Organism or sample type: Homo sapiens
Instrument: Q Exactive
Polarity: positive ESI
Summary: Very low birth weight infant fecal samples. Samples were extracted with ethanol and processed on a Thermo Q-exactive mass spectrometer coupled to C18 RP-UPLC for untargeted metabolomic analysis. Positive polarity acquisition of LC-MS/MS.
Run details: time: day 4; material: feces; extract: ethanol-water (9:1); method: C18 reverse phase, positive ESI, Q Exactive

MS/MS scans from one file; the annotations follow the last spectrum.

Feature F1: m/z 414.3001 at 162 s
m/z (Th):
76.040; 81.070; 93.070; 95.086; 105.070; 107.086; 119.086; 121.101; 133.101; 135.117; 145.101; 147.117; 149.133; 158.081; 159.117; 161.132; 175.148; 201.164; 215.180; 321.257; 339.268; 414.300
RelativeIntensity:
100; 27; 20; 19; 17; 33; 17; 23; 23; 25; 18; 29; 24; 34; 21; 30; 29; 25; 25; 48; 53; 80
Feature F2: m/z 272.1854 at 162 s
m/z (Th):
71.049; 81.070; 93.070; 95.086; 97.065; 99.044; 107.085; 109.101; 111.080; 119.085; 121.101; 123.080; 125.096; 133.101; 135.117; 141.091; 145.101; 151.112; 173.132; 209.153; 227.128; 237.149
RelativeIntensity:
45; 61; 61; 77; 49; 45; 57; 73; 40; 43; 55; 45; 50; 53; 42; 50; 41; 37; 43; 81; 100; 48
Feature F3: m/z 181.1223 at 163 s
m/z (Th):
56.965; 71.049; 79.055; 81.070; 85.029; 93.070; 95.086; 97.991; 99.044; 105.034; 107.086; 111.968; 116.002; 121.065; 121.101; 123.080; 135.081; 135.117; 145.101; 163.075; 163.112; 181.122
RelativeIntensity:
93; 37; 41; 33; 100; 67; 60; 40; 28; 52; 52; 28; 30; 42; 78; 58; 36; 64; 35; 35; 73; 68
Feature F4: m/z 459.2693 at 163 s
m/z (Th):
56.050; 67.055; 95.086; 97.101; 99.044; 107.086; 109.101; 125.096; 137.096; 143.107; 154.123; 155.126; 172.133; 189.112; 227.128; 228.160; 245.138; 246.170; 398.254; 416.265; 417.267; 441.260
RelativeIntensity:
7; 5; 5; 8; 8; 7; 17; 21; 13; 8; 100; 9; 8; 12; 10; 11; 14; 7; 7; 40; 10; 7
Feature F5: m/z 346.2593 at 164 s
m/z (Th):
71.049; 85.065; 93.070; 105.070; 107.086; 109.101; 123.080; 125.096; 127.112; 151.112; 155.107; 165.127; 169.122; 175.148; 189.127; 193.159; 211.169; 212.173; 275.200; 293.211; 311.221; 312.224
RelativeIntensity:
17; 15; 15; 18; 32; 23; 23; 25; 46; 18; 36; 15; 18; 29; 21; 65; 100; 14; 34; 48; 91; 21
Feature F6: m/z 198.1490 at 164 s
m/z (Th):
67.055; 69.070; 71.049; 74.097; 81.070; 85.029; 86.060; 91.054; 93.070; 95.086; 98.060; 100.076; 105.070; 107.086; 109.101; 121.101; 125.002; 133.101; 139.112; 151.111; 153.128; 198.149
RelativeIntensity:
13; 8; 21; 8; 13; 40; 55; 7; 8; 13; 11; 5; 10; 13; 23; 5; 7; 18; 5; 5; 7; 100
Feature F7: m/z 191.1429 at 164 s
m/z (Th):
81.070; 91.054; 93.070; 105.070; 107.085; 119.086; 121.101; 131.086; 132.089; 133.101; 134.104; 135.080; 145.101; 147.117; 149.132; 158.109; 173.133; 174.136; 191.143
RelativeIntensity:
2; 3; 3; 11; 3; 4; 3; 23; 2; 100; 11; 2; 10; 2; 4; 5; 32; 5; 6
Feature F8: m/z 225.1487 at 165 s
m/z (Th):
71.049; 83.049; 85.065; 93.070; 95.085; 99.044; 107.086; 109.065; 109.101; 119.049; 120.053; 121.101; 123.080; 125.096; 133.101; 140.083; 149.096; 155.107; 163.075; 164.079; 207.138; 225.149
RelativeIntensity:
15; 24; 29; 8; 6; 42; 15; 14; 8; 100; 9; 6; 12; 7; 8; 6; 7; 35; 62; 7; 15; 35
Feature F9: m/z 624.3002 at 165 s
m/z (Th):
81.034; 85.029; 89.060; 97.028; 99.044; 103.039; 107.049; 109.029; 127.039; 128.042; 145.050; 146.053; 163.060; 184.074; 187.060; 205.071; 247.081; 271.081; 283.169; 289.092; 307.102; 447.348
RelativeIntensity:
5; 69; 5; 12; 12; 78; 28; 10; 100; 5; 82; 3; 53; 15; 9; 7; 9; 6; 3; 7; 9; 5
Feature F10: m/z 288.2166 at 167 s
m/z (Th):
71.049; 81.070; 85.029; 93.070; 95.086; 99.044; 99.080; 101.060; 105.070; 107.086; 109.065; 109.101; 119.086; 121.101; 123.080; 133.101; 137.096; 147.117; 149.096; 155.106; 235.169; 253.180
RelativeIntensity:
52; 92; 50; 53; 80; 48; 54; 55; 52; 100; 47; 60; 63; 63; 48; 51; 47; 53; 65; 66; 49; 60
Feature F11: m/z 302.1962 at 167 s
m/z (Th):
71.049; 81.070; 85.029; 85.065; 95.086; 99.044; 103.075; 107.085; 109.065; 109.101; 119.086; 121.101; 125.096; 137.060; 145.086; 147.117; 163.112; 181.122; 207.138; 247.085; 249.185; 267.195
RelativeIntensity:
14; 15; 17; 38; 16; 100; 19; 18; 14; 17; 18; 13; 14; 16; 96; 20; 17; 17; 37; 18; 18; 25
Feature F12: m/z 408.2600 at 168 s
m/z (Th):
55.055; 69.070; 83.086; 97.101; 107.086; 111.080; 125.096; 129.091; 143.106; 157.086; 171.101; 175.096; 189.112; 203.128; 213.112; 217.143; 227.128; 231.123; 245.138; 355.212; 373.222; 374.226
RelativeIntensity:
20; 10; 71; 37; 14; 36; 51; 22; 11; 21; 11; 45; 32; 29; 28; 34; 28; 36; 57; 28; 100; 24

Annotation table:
F1 (414.3001): Ion formula C26H40NO3+; adduct and structure open. Class: Steroids and steroid derivatives. Confidence 1.00.
Assigned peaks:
  76.040 C2H6NO2+
  81.070 C6H9+
  93.070 C7H9+
  95.086 C7H11+
  105.070 C8H9+
  107.086 C8H11+
  119.086 C9H11+
  121.101 C9H13+
  133.101 C10H13+
  135.117 C10H15+
  145.101 C11H13+
  147.117 C11H15+
  149.133 C11H17+
  158.081 C7H12NO3+
  159.117 C12H15+
  161.132 C12H17+
  175.148 C13H19+
  201.164 C15H21+
  215.180 C16H23+
  321.257 C24H33+
  339.268 C24H35O+
  414.300 precursor
F2 (272.1854): Ion formula C14H26NO4+; adduct and structure open. Confidence 0.99.
Assigned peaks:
  71.049 C4H7O+
  81.070 C6H9+
  93.070 C7H9+
  95.086 C7H11+
  97.065 C6H9O+
  99.044 C5H7O2+
  107.085 C8H11+
  109.101 C8H13+
  111.080 C7H11O+
  119.085 C9H11+
  121.101 C9H13+
  123.080 C8H11O+
  125.096 C8H13O+
  133.101 C10H13+
  135.117 C10H15+
  141.091 C8H13O2+
  145.101 C11H13+
  151.112 C10H15O+
  173.132 C13H17+
  209.153 C13H21O2+
  227.128 C12H19O4+
  237.149 C14H21O3+
F3 (181.1223): Ion formula C11H17O2+; adduct and structure open.
Assigned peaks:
  71.049 C4H7O+
  79.055 C6H7+
  81.070 C6H9+
  85.029 C4H5O2+
  93.070 C7H9+
  95.086 C7H11+
  99.044 C5H7O2+
  107.086 C8H11+
  121.065 C8H9O+
  121.101 C9H13+
  123.080 C8H11O+
  135.081 C9H11O+
  135.117 C10H15+
  145.101 C11H13+
  163.112 C11H15O+
  181.122 precursor
F4 (459.2693): Ion C22H39N2O8+, likely [M+H]+ of C22H38N2O8; structure open.
Assigned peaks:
  56.050 C3H6N+
  67.055 C5H7+
  95.086 C7H11+
  97.101 C7H13+
  99.044 C5H7O2+
  107.086 C8H11+
  109.101 C8H13+
  125.096 C8H13O+
  137.096 C9H13O+
  143.107 C8H15O2+
  154.123 C9H16NO+
  172.133 C9H18NO2+
  189.112 C9H17O4+
  227.128 C12H19O4+
  228.160 C12H22NO3+
  245.138 C12H21O5+
  246.170 C12H24NO4+
  398.254 C21H36NO6+
  416.265 C21H38NO7+
  441.260 C22H37N2O7+
F5 (346.2593): Ion C18H36NO5+, likely [M+NH4]+ of C18H32O5; structure open.
Assigned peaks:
  71.049 C4H7O+
  85.065 C5H9O+
  93.070 C7H9+
  105.070 C8H9+
  107.086 C8H11+
  109.101 C8H13+
  123.080 C8H11O+
  125.096 C8H13O+
  127.112 C8H15O+
  151.112 C10H15O+
  155.107 C9H15O2+
  165.127 C11H17O+
  169.122 C10H17O2+
  175.148 C13H19+
  189.127 C13H17O+
  211.169 C13H23O2+
  275.200 C18H27O2+
  293.211 C18H29O3+
  311.221 C18H31O4+
F6 (198.1490): Best ion formula, uncertain: C11H20NO2+.
Assigned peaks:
  67.055 C5H7+
  69.070 C5H9+
  71.049 C4H7O+
  74.097 C4H12N+
  81.070 C6H9+
  85.029 C4H5O2+
  86.060 C4H8NO+
  91.054 C7H7+
  93.070 C7H9+
  95.086 C7H11+
  98.060 C5H8NO+
  100.076 C5H10NO+
  105.070 C8H9+
  107.086 C8H11+
  109.101 C8H13+
  121.101 C9H13+
  133.101 C10H13+
  139.112 C9H15O+
  151.111 C10H15O+
  153.128 C10H17O+
  198.149 precursor
F7 (191.1429): Ion formula C13H19O+; adduct and structure open. Confidence 1.00.
Assigned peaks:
  105.070 C8H9+
  119.086 C9H11+
  131.086 C10H11+
  133.101 C10H13+
  145.101 C11H13+
  173.133 C13H17+
  191.143 precursor
F8 (225.1487): Ion formula C13H21O3+; adduct and structure open. Confidence 1.00.
Assigned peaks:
  71.049 C4H7O+
  83.049 C5H7O+
  85.065 C5H9O+
  93.070 C7H9+
  95.085 C7H11+
  99.044 C5H7O2+
  107.086 C8H11+
  109.065 C7H9O+
  109.101 C8H13+
  119.049 C8H7O+
  121.101 C9H13+
  123.080 C8H11O+
  125.096 C8H13O+
  133.101 C10H13+
  149.096 C10H13O+
  155.107 C9H15O2+
  163.075 C10H11O2+
  207.138 C13H19O2+
  225.149 precursor
F9 (624.3002): Ion C31H46NO12+, likely [M+NH4]+ of C31H42O12; structure open.
Assigned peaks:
  81.034 C5H5O+
  85.029 C4H5O2+
  89.060 C4H9O2+
  97.028 C5H5O2+
  99.044 C5H7O2+
  103.039 C4H7O3+
  107.049 C7H7O+
  109.029 C6H5O2+
  127.039 C6H7O3+
  145.050 C6H9O4+
  163.060 C6H11O5+
  184.074 C9H12O4+•
  187.060 C8H11O5+
  205.071 C8H13O6+
  247.081 C10H15O7+
  271.081 C12H15O7+
  289.092 C12H17O8+
  307.102 C12H19O9+
Structure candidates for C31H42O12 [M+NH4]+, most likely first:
  CC(O)(CC(=O)O)CC(=O)OCC1OC(OC(CCCCc2ccc(O)cc2)CCc2ccc(O)cc2)C(O)C(O)C1O (in silico), p=0.15
  none of these, p=0.85
F10 (288.2166): Ion C15H30NO4+, likely [M+NH4]+ of C15H26O4; structure open. Confidence 0.99.
Assigned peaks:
  71.049 C4H7O+
  81.070 C6H9+
  85.029 C4H5O2+
  93.070 C7H9+
  95.086 C7H11+
  99.044 C5H7O2+
  99.080 C6H11O+
  101.060 C5H9O2+
  105.070 C8H9+
  107.086 C8H11+
  109.065 C7H9O+
  109.101 C8H13+
  119.086 C9H11+
  121.101 C9H13+
  123.080 C8H11O+
  133.101 C10H13+
  137.096 C9H13O+
  147.117 C11H15+
  149.096 C10H13O+
  155.106 C9H15O2+
  235.169 C15H23O2+
  253.180 C15H25O3+
F11 (302.1962): Ion C15H28NO5+, likely [M+NH4]+ of C15H24O5; structure open.
Assigned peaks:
  71.049 C4H7O+
  81.070 C6H9+
  85.029 C4H5O2+
  85.065 C5H9O+
  95.086 C7H11+
  99.044 C5H7O2+
  103.075 C5H11O2+
  107.085 C8H11+
  109.065 C7H9O+
  109.101 C8H13+
  119.086 C9H11+
  121.101 C9H13+
  125.096 C8H13O+
  137.060 C8H9O2+
  145.086 C7H13O3+
  147.117 C11H15+
  163.112 C11H15O+
  181.122 C11H17O2+
  207.138 C13H19O2+
F12 (408.2600): Ion C19H38NO8+, likely [M+NH4]+ of C19H34O8; structure open.
Assigned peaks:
  55.055 C4H7+
  69.070 C5H9+
  83.086 C6H11+
  97.101 C7H13+
  107.086 C8H11+
  111.080 C7H11O+
  125.096 C8H13O+
  129.091 C7H13O2+
  143.106 C8H15O2+
  157.086 C8H13O3+
  171.101 C9H15O3+
  175.096 C8H15O4+
  189.112 C9H17O4+
  203.128 C10H19O4+
  213.112 C11H17O4+
  217.143 C11H21O4+
  231.123 C11H19O5+
  245.138 C12H21O5+
  355.212 C19H31O6+
  373.222 C19H33O7+
